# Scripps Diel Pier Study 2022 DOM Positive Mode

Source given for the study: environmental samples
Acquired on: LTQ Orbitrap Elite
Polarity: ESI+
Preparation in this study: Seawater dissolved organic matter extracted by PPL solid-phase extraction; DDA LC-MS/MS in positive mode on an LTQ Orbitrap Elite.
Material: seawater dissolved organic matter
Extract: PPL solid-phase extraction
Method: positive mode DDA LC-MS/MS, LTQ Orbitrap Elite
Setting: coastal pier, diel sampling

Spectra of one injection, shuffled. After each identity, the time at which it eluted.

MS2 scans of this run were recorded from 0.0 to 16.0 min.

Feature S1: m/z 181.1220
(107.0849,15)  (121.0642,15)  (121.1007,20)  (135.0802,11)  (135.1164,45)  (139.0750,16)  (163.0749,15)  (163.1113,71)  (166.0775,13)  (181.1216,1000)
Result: Composition C11H17O2+; not identified further. Retention 7.1 min.
Fragment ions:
  181.1216 = C11H17O2+ precursor
  163.1113 = C11H15O+
  139.0750 = C8H11O2+
  135.1164 = C10H15+
  135.0802 = C9H11O+
  121.1007 = C9H13+
  121.0642 = C8H9O+
  107.0849 = C8H11+
Chance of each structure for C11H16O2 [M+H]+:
  Dihydroactinidiolide, CC1(C)CCCC2(C)OC(=O)C=C12 0.44
  4,4-dimethyl-2-(2-oxopropyl)cyclohex-2-en-1-one, CC(=O)CC1=CC(C)(C)CCC1=O 0.03
  something else 0.53

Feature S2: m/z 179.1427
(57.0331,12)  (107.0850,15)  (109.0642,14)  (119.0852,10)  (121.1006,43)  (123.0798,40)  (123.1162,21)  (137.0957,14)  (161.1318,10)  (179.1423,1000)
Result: Composition C12H19O+; not identified further. Retention 9.2 min.
Fragment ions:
  179.1423 = C12H19O+ precursor
  161.1318 = C12H17+
  137.0957 = C9H13O+
  123.1162 = C9H15+
  123.0798 = C8H11O+
  121.1006 = C9H13+
  119.0852 = C9H11+
  109.0642 = C7H9O+
  107.0850 = C8H11+
  57.0331 = C3H5O+

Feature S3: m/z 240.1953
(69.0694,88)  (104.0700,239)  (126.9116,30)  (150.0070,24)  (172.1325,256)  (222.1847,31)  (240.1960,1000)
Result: Ion C14H26NO2+, likely [M+H]+ of C14H25NO2; structure open. Retention 4.4 min.
Fragment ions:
  240.1960 = C14H26NO2+ precursor
  222.1847 = C14H24NO+
  172.1325 = C9H18NO2+
  104.0700 = C4H10NO2+
  69.0694 = C5H9+
Chance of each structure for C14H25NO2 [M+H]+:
  CC(C)=CCN(CC=C(C)C)CCCC(=O)O (in silico) 0.11
  something else 0.89

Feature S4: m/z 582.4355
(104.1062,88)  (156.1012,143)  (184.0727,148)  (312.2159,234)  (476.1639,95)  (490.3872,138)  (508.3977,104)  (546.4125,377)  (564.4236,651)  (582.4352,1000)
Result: Tentative composition C33H60NO7+. Retention 8.4 min.
Fragment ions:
  582.4352 = C33H60NO7+ precursor
  564.4236 = C33H58NO6+
  546.4125 = C33H56NO5+
  508.3977 = C30H54NO5+
  490.3872 = C30H52NO4+
  312.2159 = C17H30NO4+
  184.0727 = C9H12O4+•
  156.1012 = C8H14NO2+
  104.1062 = C5H14NO+

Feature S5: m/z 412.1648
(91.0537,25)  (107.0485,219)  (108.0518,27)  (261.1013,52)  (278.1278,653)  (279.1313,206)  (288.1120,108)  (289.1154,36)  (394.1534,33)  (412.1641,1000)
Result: Putatively Coelenteramide (C25H21N3O3, [M+H]+): O=C(Cc1ccc(O)cc1)Nc1ncc(-c2ccc(O)cc2)nc1Cc1ccccc1. Retention 7.0 min.
Fragment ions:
  412.1641 = C25H22N3O3+ precursor
  394.1534 = C25H20N3O2+
  288.1120 = C18H14N3O+
  278.1278 = C17H16N3O+
  261.1013 = C17H13N2O+
  107.0485 = C7H7O+ hydroxybenzyl
  91.0537 = C7H7+ benzyl/tropylium

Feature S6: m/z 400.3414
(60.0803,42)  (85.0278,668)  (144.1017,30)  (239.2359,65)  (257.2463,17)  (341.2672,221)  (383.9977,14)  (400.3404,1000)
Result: Composition C23H46NO4+; not identified further. Likely class: Fatty Acyls. Retention 9.3 min.
Fragment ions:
  400.3404 = C23H46NO4+ precursor
  341.2672 = C20H37O4+
  239.2359 = C16H31O+
  144.1017 = C7H14NO2+
  85.0278 = C4H5O2+
  60.0803 = C3H10N+

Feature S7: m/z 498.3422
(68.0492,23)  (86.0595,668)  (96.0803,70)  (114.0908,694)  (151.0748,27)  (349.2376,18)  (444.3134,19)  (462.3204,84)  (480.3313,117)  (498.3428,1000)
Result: C27H48NO7+ fits the precursor and fragments; [M+H]+ of C27H47NO7. Structure not assigned. Retention 5.3 min.
Fragment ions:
  498.3428 = C27H48NO7+ precursor
  480.3313 = C27H46NO6+
  462.3204 = C27H44NO5+
  114.0908 = C6H12NO+
  96.0803 = C6H10N+
  86.0595 = C4H8NO+

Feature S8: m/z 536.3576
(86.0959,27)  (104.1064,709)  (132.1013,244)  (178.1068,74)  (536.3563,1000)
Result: The ion is best explained as C30H50NO7+. Retention 8.7 min.
Fragment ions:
  536.3563 = C30H50NO7+ precursor
  178.1068 = C7H16NO4+
  132.1013 = C6H14NO2+
  104.1064 = C5H14NO+

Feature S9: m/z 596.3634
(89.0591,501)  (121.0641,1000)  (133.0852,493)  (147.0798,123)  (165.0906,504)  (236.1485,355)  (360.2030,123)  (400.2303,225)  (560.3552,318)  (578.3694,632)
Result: Composition C28H54NO12+; not identified further. Retention 6.6 min.
Fragment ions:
  236.1485 = C10H22NO5+
  165.0906 = C10H13O2+
  147.0798 = C10H11O+
  133.0852 = C6H13O3+
  121.0641 = C8H9O+
  89.0591 = C4H9O2+

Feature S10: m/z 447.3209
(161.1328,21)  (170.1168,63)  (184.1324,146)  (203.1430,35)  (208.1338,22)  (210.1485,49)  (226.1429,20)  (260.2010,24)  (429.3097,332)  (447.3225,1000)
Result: Composition C26H43N2O4+; not identified further. Retention 6.7 min.
Fragment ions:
  447.3225 = C26H43N2O4+ precursor
  429.3097 = C26H41N2O3+
  226.1429 = C12H20NO3+
  210.1485 = C12H20NO2+
  203.1430 = C14H19O+
  184.1324 = C10H18NO2+
  170.1168 = C9H16NO2+
  161.1328 = C12H17+
Chance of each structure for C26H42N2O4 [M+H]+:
  CC(C=CC1CC2(CO2)CC(CN)O1)=CCC1OC(C)C(NC(=O)C=CC(C)C)CC1C 0.23
  CC1=NC2CCCCCCCC(=O)OC3CCC(CCCCCC(=O)OC1CC2)N=C3C (in silico) 0.03
  something else 0.74

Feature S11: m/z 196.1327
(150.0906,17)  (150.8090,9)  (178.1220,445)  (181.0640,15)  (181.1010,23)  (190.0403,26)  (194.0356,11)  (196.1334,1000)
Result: Composition C11H18NO2+; not identified further. Retention 5.5 min.
Fragment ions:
  196.1334 = C11H18NO2+ precursor
  178.1220 = C11H16NO+

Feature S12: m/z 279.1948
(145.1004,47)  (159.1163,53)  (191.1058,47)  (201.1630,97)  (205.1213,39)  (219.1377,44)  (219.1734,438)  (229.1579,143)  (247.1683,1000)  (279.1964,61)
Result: Composition C17H27O3+; not identified further. Retention 9.5 min.
Fragment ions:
  279.1964 = C17H27O3+ precursor
  247.1683 = C16H23O2+
  229.1579 = C16H21O+
  219.1734 = C15H23O+
  219.1377 = C14H19O2+
  201.1630 = C15H21+
  191.1058 = C12H15O2+
  159.1163 = C12H15+
  145.1004 = C11H13+

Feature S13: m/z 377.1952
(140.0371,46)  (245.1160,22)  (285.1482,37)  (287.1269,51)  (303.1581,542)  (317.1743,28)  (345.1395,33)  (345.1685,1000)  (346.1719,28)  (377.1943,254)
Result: Ion C21H29O6+, likely [M+H]+ of C21H28O6; structure open. Retention 7.7 min.
Fragment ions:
  377.1943 = C21H29O6+ precursor
  345.1685 = C20H25O5+
  303.1581 = C18H23O4+
  287.1269 = C17H19O4+

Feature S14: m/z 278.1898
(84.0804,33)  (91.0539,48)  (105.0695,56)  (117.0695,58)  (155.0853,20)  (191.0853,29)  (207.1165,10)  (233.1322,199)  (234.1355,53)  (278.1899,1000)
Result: Composition C20H24N+; not identified further. Likely class: Dibenzocycloheptenes. Retention 6.5 min.
Fragment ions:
  278.1899 = C20H24N+ precursor
  233.1322 = C18H17+
  207.1165 = C16H15+
  191.0853 = C15H11+
  155.0853 = C12H11+
  117.0695 = C9H9+
  105.0695 = C8H9+
  91.0539 = C7H7+
  84.0804 = C5H10N+

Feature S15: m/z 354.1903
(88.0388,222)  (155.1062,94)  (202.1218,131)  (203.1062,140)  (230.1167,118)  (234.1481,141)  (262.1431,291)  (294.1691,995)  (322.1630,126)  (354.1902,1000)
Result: Ion C18H28NO6+, likely [M+H]+ of C18H27NO6; structure open. Retention 4.9 min.
Fragment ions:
  354.1902 = C18H28NO6+ precursor
  322.1630 = C17H24NO5+
  294.1691 = C16H24NO4+
  262.1431 = C15H20NO3+
  234.1481 = C14H20NO2+
  203.1062 = C13H15O2+
  202.1218 = C13H16NO+
  155.1062 = C9H15O2+
  88.0388 = C3H6NO2+
Chance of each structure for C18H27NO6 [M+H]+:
  COC(=O)CC1C(C(C)=CC=CC(C)C(=O)OC)CNC1C(=O)OC (in silico) 0.14
  something else 0.86

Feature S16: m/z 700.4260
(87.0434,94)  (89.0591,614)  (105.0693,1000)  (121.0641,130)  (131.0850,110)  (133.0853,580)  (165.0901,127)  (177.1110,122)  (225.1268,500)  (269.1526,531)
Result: Ion C36H62NO12+, likely [M+NH4]+ of C36H58O12; structure open. Retention 8.7 min.
Fragment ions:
  269.1526 = C18H21O2+
  225.1268 = C16H17O+
  177.1110 = C8H17O4+
  165.0901 = C10H13O2+
  133.0853 = C6H13O3+
  131.0850 = C10H11+
  121.0641 = C8H9O+
  105.0693 = C8H9+
  89.0591 = C4H9O2+
  87.0434 = C4H7O2+

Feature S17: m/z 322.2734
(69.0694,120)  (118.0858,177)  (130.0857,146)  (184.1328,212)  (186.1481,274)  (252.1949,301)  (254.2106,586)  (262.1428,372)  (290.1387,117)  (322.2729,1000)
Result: Composition C20H36NO2+; not identified further. Retention 7.0 min.
Fragment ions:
  322.2729 = C20H36NO2+ precursor
  254.2106 = C15H28NO2+
  252.1949 = C15H26NO2+
  186.1481 = C10H20NO2+
  184.1328 = C10H18NO2+
  130.0857 = C6H12NO2+
  118.0858 = C5H12NO2+
  69.0694 = C5H9+

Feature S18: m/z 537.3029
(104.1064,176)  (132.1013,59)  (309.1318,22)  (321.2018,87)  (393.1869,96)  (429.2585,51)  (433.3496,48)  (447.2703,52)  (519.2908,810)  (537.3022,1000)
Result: Ion C27H46NaO9+, likely [M+Na]+ of C27H46O9; structure open. Retention 8.8 min.
Fragment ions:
  537.3022 = C27H46NaO9+ precursor
  519.2908 = C27H44NaO8+
  447.2703 = C24H40NaO6+
  429.2585 = C24H38NaO5+
  393.1869 = C19H30NaO7+
  321.2018 = C17H30NaO4+

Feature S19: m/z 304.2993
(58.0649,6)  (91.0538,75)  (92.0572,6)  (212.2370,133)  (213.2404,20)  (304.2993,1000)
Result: Composition C21H38N+; not identified further. Likely class: Benzene and substituted derivatives. Retention 8.9 min.
Fragment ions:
  304.2993 = C21H38N+ precursor
  212.2370 = C14H30N+
  91.0538 = C7H7+
  58.0649 = C3H8N+

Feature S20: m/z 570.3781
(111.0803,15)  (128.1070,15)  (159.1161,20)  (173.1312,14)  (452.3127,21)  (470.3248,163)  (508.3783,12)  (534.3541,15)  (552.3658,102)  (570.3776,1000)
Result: Composition C34H52NO6+; not identified further. Retention 6.6 min.
Fragment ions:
  570.3776 = C34H52NO6+ precursor
  552.3658 = C34H50NO5+
  534.3541 = C34H48NO4+
  470.3248 = C29H44NO4+
  452.3127 = C26H44O6+•
  173.1312 = C13H17+
  159.1161 = C12H15+
  128.1070 = C7H14NO+
  111.0803 = C7H11O+

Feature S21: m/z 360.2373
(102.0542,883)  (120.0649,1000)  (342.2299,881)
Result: Ion C18H34NO6+, likely [M+H]+ of C18H33NO6; structure open. Retention 4.5 min.
Fragment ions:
  120.0649 = C4H10NO3+
  102.0542 = C4H8NO2+
Chance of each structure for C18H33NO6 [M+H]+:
  CC(O)C(NC(=O)CCCCCCCCCCCCC(=O)O)C(=O)O (in silico) 0.10
  something else 0.90

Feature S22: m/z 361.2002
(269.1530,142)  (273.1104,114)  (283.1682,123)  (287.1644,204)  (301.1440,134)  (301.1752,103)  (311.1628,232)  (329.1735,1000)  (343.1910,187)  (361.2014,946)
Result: Composition C21H29O5+; not identified further. Retention 7.8 min.
Fragment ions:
  361.2014 = C21H29O5+ precursor
  329.1735 = C20H25O4+
  311.1628 = C20H23O3+
  283.1682 = C19H23O2+
  273.1104 = C16H17O4+
  269.1530 = C18H21O2+

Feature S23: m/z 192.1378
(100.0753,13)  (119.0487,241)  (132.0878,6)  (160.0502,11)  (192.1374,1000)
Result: Composition C12H18NO+; not identified further. Likely class: Benzene and substituted derivatives. Retention 7.1 min.
Fragment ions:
  192.1374 = C12H18NO+ precursor
  119.0487 = C8H7O+
  100.0753 = C5H10NO+

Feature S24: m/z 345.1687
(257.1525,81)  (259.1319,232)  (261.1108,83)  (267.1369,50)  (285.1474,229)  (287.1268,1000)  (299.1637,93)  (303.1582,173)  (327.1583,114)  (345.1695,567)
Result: Composition C20H25O5+; not identified further. Retention 6.3 min.
Fragment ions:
  345.1695 = C20H25O5+ precursor
  327.1583 = C20H23O4+
  303.1582 = C18H23O4+
  299.1637 = C19H23O3+
  287.1268 = C17H19O4+
  285.1474 = C18H21O3+
  267.1369 = C18H19O2+
  261.1108 = C15H17O4+
  259.1319 = C16H19O3+
  257.1525 = C17H21O2+

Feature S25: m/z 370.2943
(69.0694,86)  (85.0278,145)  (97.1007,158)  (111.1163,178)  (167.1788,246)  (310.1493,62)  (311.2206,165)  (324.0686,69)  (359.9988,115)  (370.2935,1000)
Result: Level 3: CAR 14:1 | C21H39NO4 | [M+H]+. Retention 8.4 min.
Fragment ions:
  370.2935 = C21H40NO4+ precursor
  311.2206 = C18H31O4+
  167.1788 = C12H23+
  111.1163 = C8H15+
  97.1007 = C7H13+
  85.0278 = C4H5O2+
  69.0694 = C5H9+

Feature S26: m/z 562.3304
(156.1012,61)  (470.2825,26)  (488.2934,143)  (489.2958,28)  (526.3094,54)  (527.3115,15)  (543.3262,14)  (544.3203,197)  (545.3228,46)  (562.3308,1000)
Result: Level 4: C38H44NO3+. Retention 6.9 min.
Fragment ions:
  562.3308 = C38H44NO3+ precursor
  544.3203 = C38H42NO2+
  526.3094 = C38H40NO+
  488.2934 = C35H38NO+
  470.2825 = C35H36N+
  156.1012 = C8H14NO2+
